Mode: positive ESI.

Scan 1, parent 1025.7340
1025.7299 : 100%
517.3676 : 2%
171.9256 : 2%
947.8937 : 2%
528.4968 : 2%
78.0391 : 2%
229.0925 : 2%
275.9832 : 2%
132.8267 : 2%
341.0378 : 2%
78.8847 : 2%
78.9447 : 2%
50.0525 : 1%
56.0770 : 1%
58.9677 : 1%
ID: No confident match or formula. Elutes at 681 s.

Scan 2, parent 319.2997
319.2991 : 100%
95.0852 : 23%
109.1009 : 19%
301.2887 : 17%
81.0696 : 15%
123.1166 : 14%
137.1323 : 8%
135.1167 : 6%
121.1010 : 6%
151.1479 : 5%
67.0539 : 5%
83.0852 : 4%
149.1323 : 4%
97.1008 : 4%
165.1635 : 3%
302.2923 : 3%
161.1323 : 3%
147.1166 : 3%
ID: Ion formula C22H39O+; adduct and structure open. Class: Fatty Acyls. Elutes at 686 s.
Assigned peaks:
67.0539: C5H7+
81.0696: C6H9+
83.0852: C6H11+
95.0852: C7H11+
97.1008: C7H13+
109.1009: C8H13+
121.1010: C9H13+
123.1166: C9H15+
135.1167: C10H15+
137.1323: C10H17+
147.1166: C11H15+
149.1323: C11H17+
151.1479: C11H19+
161.1323: C12H17+
165.1635: C12H21+
301.2887: C22H37+
319.2991: precursor

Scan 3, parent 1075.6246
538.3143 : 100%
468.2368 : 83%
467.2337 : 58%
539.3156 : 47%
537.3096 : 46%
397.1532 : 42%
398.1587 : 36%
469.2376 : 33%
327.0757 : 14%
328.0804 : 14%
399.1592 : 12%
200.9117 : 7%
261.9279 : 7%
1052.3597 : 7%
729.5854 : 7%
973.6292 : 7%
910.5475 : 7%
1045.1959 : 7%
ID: No annotation. Elutes at 702 s.

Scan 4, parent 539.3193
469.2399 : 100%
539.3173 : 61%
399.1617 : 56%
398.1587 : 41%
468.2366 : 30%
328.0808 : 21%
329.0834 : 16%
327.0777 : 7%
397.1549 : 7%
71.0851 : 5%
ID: Unassigned. Elutes at 705 s.

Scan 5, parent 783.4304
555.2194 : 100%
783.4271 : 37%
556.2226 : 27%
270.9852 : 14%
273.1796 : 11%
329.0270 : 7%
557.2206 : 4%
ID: Unknown. Elutes at 738 s.

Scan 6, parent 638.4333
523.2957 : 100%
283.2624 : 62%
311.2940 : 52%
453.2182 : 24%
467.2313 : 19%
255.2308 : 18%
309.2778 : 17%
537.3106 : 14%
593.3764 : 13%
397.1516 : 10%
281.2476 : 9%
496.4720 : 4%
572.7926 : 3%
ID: Unknown. Elutes at 760 s.

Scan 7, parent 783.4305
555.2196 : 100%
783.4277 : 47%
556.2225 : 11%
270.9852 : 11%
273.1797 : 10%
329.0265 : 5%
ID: No confident match or formula. Elutes at 764 s.

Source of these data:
Source given for the study: environmental samples
Mass spectrometer: LTQ Orbitrap Elite
Study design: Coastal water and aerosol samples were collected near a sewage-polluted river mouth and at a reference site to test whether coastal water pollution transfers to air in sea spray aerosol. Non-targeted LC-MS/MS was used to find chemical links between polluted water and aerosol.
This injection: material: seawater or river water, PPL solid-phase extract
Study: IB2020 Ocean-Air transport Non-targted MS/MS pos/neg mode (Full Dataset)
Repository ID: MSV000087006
